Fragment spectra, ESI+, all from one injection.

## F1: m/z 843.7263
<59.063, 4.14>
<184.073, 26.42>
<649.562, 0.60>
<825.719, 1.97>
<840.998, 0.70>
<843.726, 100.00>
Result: [M+H]+ of SM 44:1;O2, C49H99N2O6P (rule-based lipid annotation). Sum composition; the individual chains are not resolved. RT 8.8 min.
Assigned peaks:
843.726 precursor
825.719 C49H98N2O5P+
184.073 C5H15NO4P+

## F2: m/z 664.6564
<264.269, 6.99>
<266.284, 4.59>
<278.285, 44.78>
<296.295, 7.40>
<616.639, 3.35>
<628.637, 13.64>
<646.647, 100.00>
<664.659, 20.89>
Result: Ion C43H86NO3+, likely [M+H]+ of C43H85NO3; structure open. RT 9.1 min.
Assigned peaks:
664.659 precursor
646.647 C43H84NO2+
628.637 C43H82NO+
296.295 C19H38NO+
278.285 C19H36N+
266.284 C18H36N+
264.269 C18H34N+

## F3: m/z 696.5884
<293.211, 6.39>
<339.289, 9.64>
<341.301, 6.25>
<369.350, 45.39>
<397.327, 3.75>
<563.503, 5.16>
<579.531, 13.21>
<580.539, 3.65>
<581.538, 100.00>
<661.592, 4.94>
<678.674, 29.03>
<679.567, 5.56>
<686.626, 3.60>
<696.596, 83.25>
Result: Composition C45H78NO4+; not identified further. RT 9.1 min.
Assigned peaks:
696.596 precursor
679.567 C45H75O4+
579.531 C37H71O4+
563.503 C36H67O4+
369.350 C27H45+
339.289 C21H39O3+
293.211 C18H29O3+

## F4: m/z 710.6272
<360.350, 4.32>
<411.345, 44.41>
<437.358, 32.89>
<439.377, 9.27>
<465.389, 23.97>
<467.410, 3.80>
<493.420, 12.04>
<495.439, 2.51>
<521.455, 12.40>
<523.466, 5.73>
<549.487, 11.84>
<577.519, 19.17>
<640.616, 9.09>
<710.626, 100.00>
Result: Level 3: TG 40:1 | C43H80O6 | [M+NH4]+. Sum composition; the individual chains are not resolved. RT 9.3 min.
Assigned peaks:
710.626 precursor
577.519 C37H69O4+
549.487 C35H65O4+
521.455 C33H61O4+
495.439 C31H59O4+
467.410 C29H55O4+
439.377 C27H51O4+
411.345 C25H47O4+
360.350 C21H46NO3+

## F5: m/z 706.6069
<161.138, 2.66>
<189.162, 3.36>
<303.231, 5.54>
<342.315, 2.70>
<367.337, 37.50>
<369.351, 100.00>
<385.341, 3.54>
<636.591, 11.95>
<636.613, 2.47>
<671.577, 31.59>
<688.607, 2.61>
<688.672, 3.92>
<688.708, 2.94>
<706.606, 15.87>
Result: [M+NH4]+ of CE 20:4;O, C47H76O3. RT 9.3 min.
Assigned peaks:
706.606 precursor
671.577 C47H75O2+
369.351 C27H45+
367.337 C27H43+
303.231 C20H31O2+

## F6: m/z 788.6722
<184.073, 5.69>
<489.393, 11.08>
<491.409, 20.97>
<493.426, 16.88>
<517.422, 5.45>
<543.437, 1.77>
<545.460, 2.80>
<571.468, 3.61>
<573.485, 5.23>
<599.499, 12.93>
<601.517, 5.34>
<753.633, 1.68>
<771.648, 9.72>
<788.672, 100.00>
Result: [M+NH4]+ of TG 46:4, C49H86O6 (rule-based lipid annotation). RT 9.5 min.
Assigned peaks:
788.672 precursor
771.648 C49H87O6+
601.517 C39H69O4+
573.485 C37H65O4+
571.468 C37H63O4+
545.460 C35H61O4+
543.437 C35H59O4+
517.422 C33H57O4+
493.426 C31H57O4+
491.409 C31H55O4+
489.393 C31H53O4+

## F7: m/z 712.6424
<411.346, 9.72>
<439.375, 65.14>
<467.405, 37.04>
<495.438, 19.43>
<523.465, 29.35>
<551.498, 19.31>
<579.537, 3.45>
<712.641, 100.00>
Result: Lipid: TG 40:0 (C43H82O6, [M+NH4]+). RT 9.6 min.
Assigned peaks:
712.641 precursor
579.537 C37H71O4+
495.438 C31H59O4+
439.375 C27H51O4+
411.346 C25H47O4+

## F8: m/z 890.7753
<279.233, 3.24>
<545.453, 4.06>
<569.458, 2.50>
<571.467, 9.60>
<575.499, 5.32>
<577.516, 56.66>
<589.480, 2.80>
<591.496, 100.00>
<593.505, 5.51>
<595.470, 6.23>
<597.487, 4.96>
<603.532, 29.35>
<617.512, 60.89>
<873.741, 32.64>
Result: Composition C55H104NO7+; not identified further. RT 9.6 min.
Assigned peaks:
617.512 C39H69O5+
603.532 C39H71O4+
591.496 C37H67O5+
577.516 C37H69O4+
575.499 C37H67O4+

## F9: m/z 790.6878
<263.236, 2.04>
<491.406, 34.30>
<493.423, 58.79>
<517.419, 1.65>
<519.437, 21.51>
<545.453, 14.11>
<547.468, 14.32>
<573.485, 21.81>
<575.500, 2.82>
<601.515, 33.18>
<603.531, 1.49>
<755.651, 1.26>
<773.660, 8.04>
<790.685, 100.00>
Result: Lipid: TG 46:3 (C49H88O6, [M+NH4]+). RT 9.6 min.
Assigned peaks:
790.685 precursor
601.515 C39H69O4+
575.500 C37H67O4+
573.485 C37H65O4+
545.453 C35H61O4+
493.423 C31H57O4+
491.406 C31H55O4+

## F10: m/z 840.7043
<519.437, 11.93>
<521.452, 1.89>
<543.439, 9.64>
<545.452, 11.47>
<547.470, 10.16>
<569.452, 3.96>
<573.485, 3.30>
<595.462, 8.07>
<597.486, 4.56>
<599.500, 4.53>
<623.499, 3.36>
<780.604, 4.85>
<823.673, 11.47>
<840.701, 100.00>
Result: Level 4: C53H94NO6+. RT 9.7 min.
Assigned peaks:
840.701 precursor
599.500 C39H67O4+
597.486 C39H65O4+
595.462 C38H61NO4+•
573.485 C37H65O4+
547.470 C35H63O4+
543.439 C35H59O4+

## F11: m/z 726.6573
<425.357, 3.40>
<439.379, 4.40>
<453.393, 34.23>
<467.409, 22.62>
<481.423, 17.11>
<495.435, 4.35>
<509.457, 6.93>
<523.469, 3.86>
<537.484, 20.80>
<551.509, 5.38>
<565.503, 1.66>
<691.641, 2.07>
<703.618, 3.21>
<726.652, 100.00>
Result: [M+NH4]+ of TG 41:0, C44H84O6 (rule-based lipid annotation). Only the total of carbons and double bonds is known. RT 9.7 min.
Assigned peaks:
523.469 C33H63O4+
509.457 C32H61O4+
481.423 C30H57O4+
467.409 C29H55O4+
453.393 C28H53O4+
439.379 C27H51O4+

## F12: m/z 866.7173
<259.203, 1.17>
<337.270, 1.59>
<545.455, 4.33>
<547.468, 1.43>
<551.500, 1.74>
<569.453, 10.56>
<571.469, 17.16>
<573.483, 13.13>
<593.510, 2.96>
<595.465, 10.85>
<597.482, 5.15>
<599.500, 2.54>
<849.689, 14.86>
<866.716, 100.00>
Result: Precursor ion composition C55H96NO6+; no structure assigned. RT 9.7 min.
Assigned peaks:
866.716 precursor
599.500 C39H67O4+
593.510 C37H69O5+
571.469 C37H63O4+
569.453 C37H61O4+
551.500 C35H67O4+
545.455 C35H61O4+

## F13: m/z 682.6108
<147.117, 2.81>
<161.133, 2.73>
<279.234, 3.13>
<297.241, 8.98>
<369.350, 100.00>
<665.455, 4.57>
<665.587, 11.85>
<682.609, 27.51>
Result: [M+NH4]+ of CE 18:2;O, C45H76O3. RT 9.7 min.
Assigned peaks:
682.609 precursor
665.587 C45H77O3+
369.350 C27H45+
297.241 C18H33O3+

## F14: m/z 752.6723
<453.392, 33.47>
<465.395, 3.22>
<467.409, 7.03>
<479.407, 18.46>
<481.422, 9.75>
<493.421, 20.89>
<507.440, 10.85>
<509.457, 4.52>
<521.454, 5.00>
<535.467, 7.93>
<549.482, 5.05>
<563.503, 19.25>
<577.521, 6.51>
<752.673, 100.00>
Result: Lipid: TG 43:1 (C46H86O6, [M+NH4]+). Only the total of carbons and double bonds is known. RT 9.7 min.
Assigned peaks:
752.673 precursor
577.521 C37H69O4+
563.503 C36H67O4+
521.454 C33H61O4+
509.457 C32H61O4+
507.440 C32H59O4+
481.422 C30H57O4+
479.407 C30H55O4+
467.409 C29H55O4+
465.395 C29H53O4+
453.392 C28H53O4+

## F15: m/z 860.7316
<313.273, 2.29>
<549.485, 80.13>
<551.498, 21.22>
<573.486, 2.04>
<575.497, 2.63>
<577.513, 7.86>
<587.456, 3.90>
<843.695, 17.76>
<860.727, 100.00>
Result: Ion C53H98NO7+, likely [M+NH4]+ of C53H94O7; structure open. RT 9.8 min.
Assigned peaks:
860.727 precursor
549.485 C35H65O4+

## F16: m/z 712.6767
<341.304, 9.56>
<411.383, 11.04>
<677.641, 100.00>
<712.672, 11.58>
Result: Ion C44H90NO5+, likely [M+NH4]+ of C44H86O5; structure open. Likely class: Glycerolipids. RT 9.8 min.
Assigned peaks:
677.641 C44H85O4+
411.383 C26H51O3+
341.304 C21H41O3+

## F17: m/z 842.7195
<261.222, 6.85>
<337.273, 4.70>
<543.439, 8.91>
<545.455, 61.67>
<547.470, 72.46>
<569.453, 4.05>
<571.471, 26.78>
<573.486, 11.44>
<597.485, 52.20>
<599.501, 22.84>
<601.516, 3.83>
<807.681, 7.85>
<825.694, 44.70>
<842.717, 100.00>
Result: Lipid: TG 50:5 (C53H92O6, [M+NH4]+). RT 9.8 min.
Assigned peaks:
842.717 precursor
825.694 C53H93O6+
807.681 C53H91O5+
601.516 C39H69O4+
599.501 C39H67O4+
597.485 C39H65O4+
573.486 C37H65O4+
571.471 C37H63O4+
569.453 C37H61O4+
547.470 C35H63O4+
545.455 C35H61O4+
543.439 C35H59O4+
337.273 C21H37O3+
261.222 C18H29O+

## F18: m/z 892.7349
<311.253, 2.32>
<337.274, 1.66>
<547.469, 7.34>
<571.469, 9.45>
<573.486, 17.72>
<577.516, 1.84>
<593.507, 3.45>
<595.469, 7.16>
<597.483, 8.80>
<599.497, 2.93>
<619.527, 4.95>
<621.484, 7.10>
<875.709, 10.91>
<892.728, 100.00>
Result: Level 3: TG 54:8 | C57H94O6 | [M+NH4]+. Only the total of carbons and double bonds is known. RT 9.8 min.
Assigned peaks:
875.709 C57H95O6+
621.484 C41H65O4+
619.527 C39H71O5+
595.469 C39H63O4+
577.516 C37H69O4+
573.486 C37H65O4+
571.469 C37H63O4+
547.469 C35H63O4+
337.274 C21H37O3+

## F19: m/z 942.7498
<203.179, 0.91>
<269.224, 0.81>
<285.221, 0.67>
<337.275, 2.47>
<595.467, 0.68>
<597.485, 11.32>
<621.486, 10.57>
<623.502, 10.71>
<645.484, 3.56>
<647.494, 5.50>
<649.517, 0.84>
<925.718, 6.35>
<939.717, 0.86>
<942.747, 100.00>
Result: Composition C61H100NO6+; not identified further. RT 9.8 min.
Assigned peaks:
942.747 precursor
649.517 C43H69O4+
647.494 C42H65NO4+•
645.484 C43H65O4+
623.502 C41H67O4+
621.486 C41H65O4+
597.485 C39H65O4+
337.275 C21H37O3+
285.221 C20H29O+
203.179 C15H23+

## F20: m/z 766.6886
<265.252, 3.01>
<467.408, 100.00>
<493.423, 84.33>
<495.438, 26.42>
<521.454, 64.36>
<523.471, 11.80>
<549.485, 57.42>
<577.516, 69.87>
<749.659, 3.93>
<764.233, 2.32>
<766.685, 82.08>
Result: [M+NH4]+ of TG 44:1, C47H88O6 (rule-based lipid annotation). RT 9.9 min.
Assigned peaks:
766.685 precursor
577.516 C37H69O4+
549.485 C35H65O4+
523.471 C33H63O4+
521.454 C33H61O4+
495.438 C31H59O4+
493.423 C31H57O4+
467.408 C29H55O4+

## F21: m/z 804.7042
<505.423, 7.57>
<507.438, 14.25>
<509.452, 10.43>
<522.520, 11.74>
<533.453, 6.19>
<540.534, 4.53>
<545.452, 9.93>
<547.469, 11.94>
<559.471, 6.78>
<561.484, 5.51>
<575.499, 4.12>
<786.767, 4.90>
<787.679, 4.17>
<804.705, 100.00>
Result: Composition C50H94NO6+; not identified further. Likely class: Glycerolipids. RT 9.9 min.
Assigned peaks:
804.705 precursor
787.679 C50H91O6+
561.484 C36H65O4+
559.471 C36H63O4+
547.469 C35H63O4+
540.534 C34H70NO3+
533.453 C34H61O4+
522.520 C38H66+•
507.438 C32H59O4+
505.423 C32H57O4+

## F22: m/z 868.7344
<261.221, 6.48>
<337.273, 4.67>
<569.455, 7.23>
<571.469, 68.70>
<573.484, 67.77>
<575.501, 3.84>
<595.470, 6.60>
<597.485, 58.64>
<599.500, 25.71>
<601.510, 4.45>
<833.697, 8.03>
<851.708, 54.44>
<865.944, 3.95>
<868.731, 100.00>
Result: Level 3: TG 52:6 | C55H94O6 | [M+NH4]+. Sum composition; the individual chains are not resolved. RT 9.9 min.
Assigned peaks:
868.731 precursor
851.708 C55H95O6+
833.697 C55H93O5+
599.500 C39H67O4+
597.485 C39H65O4+
595.470 C39H63O4+
575.501 C37H67O4+
573.484 C37H65O4+
571.469 C37H63O4+
569.455 C37H61O4+
337.273 C21H37O3+
261.221 C18H29O+

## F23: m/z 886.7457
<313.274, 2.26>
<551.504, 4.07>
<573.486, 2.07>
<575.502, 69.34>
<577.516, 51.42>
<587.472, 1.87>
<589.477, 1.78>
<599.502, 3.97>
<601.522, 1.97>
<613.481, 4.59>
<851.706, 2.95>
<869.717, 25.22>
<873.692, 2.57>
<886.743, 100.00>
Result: Best ion formula, uncertain: C55H100NO7+. RT 9.9 min.
Assigned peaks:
886.743 precursor
869.717 C55H97O7+
613.481 C39H65O5+
599.502 C39H67O4+
577.516 C37H69O4+
575.502 C37H67O4+
551.504 C35H67O4+

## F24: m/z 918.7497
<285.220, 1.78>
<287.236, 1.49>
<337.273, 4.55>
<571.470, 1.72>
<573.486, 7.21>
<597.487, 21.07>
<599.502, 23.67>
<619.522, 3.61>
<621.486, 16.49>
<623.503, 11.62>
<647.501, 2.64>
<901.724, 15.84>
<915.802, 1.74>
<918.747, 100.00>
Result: Level 3: TG 56:9 | C59H96O6 | [M+NH4]+. Sum composition; the individual chains are not resolved. RT 9.9 min.
Assigned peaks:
918.747 precursor
901.724 C59H97O6+
647.501 C43H67O4+
623.503 C41H67O4+
621.486 C41H65O4+
619.522 C38H69NO5+•
599.502 C39H67O4+
597.487 C39H65O4+
573.486 C37H65O4+
571.470 C37H63O4+
337.273 C21H37O3+
287.236 C20H31O+
285.220 C20H29O+

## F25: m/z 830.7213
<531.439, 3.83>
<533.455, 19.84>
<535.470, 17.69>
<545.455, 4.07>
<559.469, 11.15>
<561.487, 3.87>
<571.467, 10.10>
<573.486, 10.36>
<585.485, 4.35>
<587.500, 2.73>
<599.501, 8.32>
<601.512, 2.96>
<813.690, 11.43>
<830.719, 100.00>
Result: Composition C52H96NO6+; not identified further. Likely class: Glycerolipids. RT 9.9 min.
Assigned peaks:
830.719 precursor
601.512 C38H67NO4+•
599.501 C39H67O4+
587.500 C38H67O4+
585.485 C38H65O4+
573.486 C37H65O4+
561.487 C36H65O4+
559.469 C36H63O4+
545.455 C35H61O4+
535.470 C34H63O4+
533.455 C34H61O4+
531.439 C34H59O4+

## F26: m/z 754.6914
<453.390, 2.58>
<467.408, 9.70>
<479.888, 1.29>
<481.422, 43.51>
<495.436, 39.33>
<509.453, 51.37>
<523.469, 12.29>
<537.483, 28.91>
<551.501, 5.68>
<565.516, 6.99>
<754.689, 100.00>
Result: Level 3: TG 43:0 | C46H88O6 | [M+NH4]+. RT 9.9 min.
Assigned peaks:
754.689 precursor
565.516 C36H69O4+
551.501 C35H67O4+
523.469 C33H63O4+
509.453 C32H61O4+
481.422 C30H57O4+
467.408 C29H55O4+

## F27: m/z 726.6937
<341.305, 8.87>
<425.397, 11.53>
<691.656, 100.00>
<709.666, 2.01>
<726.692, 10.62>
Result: Best ion formula, uncertain: C45H92NO5+. RT 10.0 min.
Assigned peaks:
726.692 precursor
691.656 C45H87O4+
425.397 C27H53O3+
341.305 C21H41O3+

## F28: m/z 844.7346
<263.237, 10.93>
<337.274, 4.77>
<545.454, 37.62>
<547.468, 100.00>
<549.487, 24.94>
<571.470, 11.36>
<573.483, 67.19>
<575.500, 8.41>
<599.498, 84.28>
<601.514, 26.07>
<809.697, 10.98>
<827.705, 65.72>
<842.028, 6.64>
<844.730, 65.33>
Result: Level 4: C53H98NO6+. RT 10.0 min.
Assigned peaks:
809.697 C53H93O5+
575.500 C37H67O4+
571.470 C37H63O4+
549.487 C35H65O4+
545.454 C35H61O4+
337.274 C21H37O3+
263.237 C18H31O+

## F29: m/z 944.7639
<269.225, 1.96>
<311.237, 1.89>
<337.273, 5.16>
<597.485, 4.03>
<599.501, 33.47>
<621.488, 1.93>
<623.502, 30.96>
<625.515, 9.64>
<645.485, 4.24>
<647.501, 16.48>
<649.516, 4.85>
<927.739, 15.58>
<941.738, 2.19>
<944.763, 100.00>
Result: Lipid: TG 58:10 (C61H98O6, [M+NH4]+). RT 10.0 min.
Assigned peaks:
944.763 precursor
927.739 C61H99O6+
649.516 C43H69O4+
647.501 C43H67O4+
645.485 C43H65O4+
623.502 C41H67O4+
621.488 C41H65O4+
599.501 C39H67O4+
597.485 C39H65O4+
337.273 C21H37O3+
311.237 C22H31O+
269.225 C20H29+

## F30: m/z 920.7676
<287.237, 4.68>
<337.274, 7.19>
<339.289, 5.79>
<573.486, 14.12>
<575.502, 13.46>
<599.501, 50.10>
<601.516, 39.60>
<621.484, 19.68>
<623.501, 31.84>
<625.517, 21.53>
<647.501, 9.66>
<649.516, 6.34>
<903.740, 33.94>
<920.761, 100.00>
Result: Lipid: TG 56:8 (C59H98O6, [M+NH4]+). Sum composition; the individual chains are not resolved. RT 10.1 min.
Assigned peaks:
920.761 precursor
903.740 C59H99O6+
649.516 C43H69O4+
647.501 C43H67O4+
625.517 C41H69O4+
623.501 C41H67O4+
621.484 C41H65O4+
601.516 C39H69O4+
599.501 C39H67O4+
575.502 C37H67O4+
573.486 C37H65O4+
339.289 C21H39O3+
337.274 C21H37O3+
287.237 C20H31O+

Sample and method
Species: Homo sapiens
Method: positive mode QTOF
Material: fasted plasma
Clinical group: healthy control
Dataset: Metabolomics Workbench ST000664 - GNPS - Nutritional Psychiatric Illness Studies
